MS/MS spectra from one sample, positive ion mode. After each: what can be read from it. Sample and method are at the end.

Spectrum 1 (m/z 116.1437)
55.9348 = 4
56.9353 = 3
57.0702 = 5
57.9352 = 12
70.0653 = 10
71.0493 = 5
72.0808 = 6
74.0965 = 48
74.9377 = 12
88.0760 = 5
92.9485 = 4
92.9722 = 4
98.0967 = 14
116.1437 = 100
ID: Likely formula C7H17N ([M+H]+, ion C7H18N+). Likely class: Organonitrogen compounds. Observed at 1.3 min.
Candidates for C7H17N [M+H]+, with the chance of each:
  N,N-diethylpropan-2-amine, CCN(CC)C(C)C, p=9%
  N-methyl-N-propan-2-ylpropan-2-amine, CC(C)N(C)C(C)C, p=8%
  CCCN(CC)CC, p=6%
  methanidyl(dipropyl)azanium, [CH2-][NH+](CCC)CCC, p=4%
  none of these, p=73%

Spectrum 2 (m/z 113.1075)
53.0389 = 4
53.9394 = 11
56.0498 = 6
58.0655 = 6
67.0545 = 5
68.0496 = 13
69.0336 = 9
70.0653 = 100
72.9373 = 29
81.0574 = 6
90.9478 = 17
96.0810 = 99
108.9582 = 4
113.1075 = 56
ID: Likely formula C6H12N2 ([M+H]+, ion C6H13N2+). Observed at 1.7 min.

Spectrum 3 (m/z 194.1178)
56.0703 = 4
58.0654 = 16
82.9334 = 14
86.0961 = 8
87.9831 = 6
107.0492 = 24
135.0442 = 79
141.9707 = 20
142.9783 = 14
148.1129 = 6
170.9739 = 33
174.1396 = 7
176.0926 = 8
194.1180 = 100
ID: Likely formula C11H15NO2 ([M+H]+, ion C11H16NO2+). Observed at 2.0 min.

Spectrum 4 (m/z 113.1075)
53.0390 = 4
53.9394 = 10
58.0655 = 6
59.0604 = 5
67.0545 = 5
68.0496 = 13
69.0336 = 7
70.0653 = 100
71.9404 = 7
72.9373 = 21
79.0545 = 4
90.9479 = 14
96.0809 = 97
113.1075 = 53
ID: Likely formula C6H12N2 ([M+H]+, ion C6H13N2+). Observed at 2.1 min.

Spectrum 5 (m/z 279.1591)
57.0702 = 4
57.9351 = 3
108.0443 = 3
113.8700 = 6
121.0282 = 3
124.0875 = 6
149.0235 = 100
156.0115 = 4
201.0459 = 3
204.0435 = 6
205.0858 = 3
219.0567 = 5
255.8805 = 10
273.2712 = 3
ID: Likely formula C16H22O4 ([M+H]+, ion C16H23O4+). Likely class: Benzene and substituted derivatives. Observed at 3.1 min.
Candidates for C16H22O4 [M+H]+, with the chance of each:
  Dibutyl phthalate, CCCCOC(=O)c1ccccc1C(=O)OCCCC, p=39%
  Diisobutyl phthalate, CC(C)COC(=O)c1ccccc1C(=O)OCC(C)C, p=15%
  Octyl hydrogen phthalate, CCCCCCCCOC(=O)c1ccccc1C(=O)O, p=5%
  Butyl isobutyl phthalate, CCCCOC(=O)c1ccccc1C(=O)OCC(C)C, p=4%
  none of these, p=37%

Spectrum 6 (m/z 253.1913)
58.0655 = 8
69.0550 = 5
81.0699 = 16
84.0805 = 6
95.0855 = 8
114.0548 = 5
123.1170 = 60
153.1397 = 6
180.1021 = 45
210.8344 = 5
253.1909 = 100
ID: Composition C14H25N2O2+; not identified further. Observed at 3.5 min.

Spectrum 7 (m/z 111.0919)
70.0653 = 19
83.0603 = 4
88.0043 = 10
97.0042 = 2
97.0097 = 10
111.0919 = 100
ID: Composition C6H11N2+; not identified further. Observed at 3.8 min.

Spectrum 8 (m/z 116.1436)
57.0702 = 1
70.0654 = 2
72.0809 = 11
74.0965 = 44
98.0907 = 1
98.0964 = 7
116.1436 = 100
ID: Likely formula C7H17N ([M+H]+, ion C7H18N+). Likely class: Organonitrogen compounds. Observed at 4.0 min.
Candidates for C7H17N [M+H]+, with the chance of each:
  N,N-diethylpropan-2-amine, CCN(CC)C(C)C, p=10%
  CCCN(CC)CC, p=6%
  none of these, p=84%

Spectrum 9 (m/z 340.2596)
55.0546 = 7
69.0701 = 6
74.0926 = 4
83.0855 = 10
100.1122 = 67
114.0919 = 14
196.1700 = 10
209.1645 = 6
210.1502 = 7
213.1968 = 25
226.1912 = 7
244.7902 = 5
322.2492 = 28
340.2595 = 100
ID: Likely formula C18H33N3O3 ([M+H]+, ion C18H34N3O3+). Observed at 4.0 min.
Candidates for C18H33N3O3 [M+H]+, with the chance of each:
  O=C1CCCCCNC(=O)CCCCC(=O)NCCCCCCN1 (in silico), p=19%
  O=C1CCCCCNC(=O)CCCCCNC(=O)CCCCCN1, p=7%
  none of these, p=74%

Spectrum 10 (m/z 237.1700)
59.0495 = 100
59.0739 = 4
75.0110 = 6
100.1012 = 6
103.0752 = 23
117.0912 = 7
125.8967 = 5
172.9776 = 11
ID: Likely formula C11H24O5 ([M+H]+, ion C11H25O5+). Likely class: Organooxygen compounds. Observed at 4.2 min.

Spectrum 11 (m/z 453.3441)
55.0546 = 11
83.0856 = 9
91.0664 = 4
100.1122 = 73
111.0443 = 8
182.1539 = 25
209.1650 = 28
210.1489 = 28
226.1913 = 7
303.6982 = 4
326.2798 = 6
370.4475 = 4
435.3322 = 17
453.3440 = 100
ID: Composition C24H45N4O4+; not identified further. Likely class: Lactams. Observed at 4.3 min.

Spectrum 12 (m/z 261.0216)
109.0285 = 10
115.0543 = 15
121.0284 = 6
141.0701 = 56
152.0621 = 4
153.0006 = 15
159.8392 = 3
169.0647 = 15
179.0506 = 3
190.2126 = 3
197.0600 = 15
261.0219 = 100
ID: Tentative composition C13H9O4S+. Observed at 4.4 min.

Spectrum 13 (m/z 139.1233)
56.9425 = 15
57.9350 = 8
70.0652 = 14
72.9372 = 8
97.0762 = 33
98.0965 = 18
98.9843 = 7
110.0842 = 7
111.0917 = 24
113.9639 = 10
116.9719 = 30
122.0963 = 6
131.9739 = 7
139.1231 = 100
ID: Composition C8H15N2+; not identified further. Observed at 4.9 min.

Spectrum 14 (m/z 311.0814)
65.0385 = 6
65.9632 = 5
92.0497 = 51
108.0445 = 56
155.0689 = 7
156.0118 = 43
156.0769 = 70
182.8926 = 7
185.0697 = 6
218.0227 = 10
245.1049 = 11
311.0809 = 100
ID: Level 2: Sulfadimethoxine | C12H14N4O4S | [M+H]+ | COc1cc(NS(=O)(=O)c2ccc(N)cc2)nc(OC)n1 Alternative with the same formula: Sulfadoxine (COc1ncnc(NS(=O)(=O)c2ccc(N)cc2)c1OC). Compound class: Benzene and substituted derivatives. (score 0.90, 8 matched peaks). Observed at 4.9 min.

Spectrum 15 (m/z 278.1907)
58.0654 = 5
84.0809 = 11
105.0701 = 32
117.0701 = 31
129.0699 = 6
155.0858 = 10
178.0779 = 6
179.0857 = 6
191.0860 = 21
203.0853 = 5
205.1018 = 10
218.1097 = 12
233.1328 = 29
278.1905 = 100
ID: C20H23N, seen as [M+H]+. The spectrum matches Amitriptyline, CN(C)CCC=C1c2ccccc2CCc2ccccc21 (MSI level 2). Belongs to Dibenzocycloheptenes. Observed at 5.4 min.

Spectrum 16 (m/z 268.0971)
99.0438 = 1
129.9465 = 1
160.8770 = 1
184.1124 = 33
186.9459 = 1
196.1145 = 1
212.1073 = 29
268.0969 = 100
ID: Composition C16H14NO3+; not identified further. Likely class: Coumarins and derivatives. May be an in-source fragment. Observed at 6.5 min.

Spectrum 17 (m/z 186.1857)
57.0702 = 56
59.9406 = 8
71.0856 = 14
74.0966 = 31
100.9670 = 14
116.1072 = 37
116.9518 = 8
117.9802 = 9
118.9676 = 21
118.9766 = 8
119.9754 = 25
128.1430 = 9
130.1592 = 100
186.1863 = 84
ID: Likely formula C11H23NO ([M+H]+, ion C11H24NO+). Observed at 6.8 min.
Candidates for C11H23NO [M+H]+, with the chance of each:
  CCC(C)CNC(=O)C(C)C(C)C (in silico), p=11%
  3-methyl-N-(2-methylbutyl)pentanamide, CCC(C)CNC(=O)CC(C)CC, p=10%
  N-[(2S)-2-methylbutyl]hexanamide, CCCCCC(=O)NCC(C)CC, p=8%
  N-pentylhexanamide, CCCCCNC(=O)CCCCC, p=6%
  none of these, p=65%

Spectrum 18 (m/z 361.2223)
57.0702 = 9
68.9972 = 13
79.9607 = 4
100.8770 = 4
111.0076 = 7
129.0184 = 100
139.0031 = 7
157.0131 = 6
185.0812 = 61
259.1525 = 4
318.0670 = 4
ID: Putatively Tributyl citrate (C18H32O7, [M+H]+): C(CC)COC(=O)CC(O)(CC(=O)OCCCC)C(=O)OCCCC. (Organic acids and derivatives > Carboxylic acids and derivatives). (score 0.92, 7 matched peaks). Observed at 7.7 min.

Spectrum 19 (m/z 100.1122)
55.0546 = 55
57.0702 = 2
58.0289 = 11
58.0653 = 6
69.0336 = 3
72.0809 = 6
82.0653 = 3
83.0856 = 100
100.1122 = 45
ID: Composition C6H14N+; not identified further. Likely class: Organonitrogen compounds. May be an in-source fragment. Observed at 9.1 min.

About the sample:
Instrument: Q Exactive
Sample metadata: run type: blank
Project: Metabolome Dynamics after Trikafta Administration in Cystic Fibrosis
Tags: Cystic fibrosis, TRIKAFTA
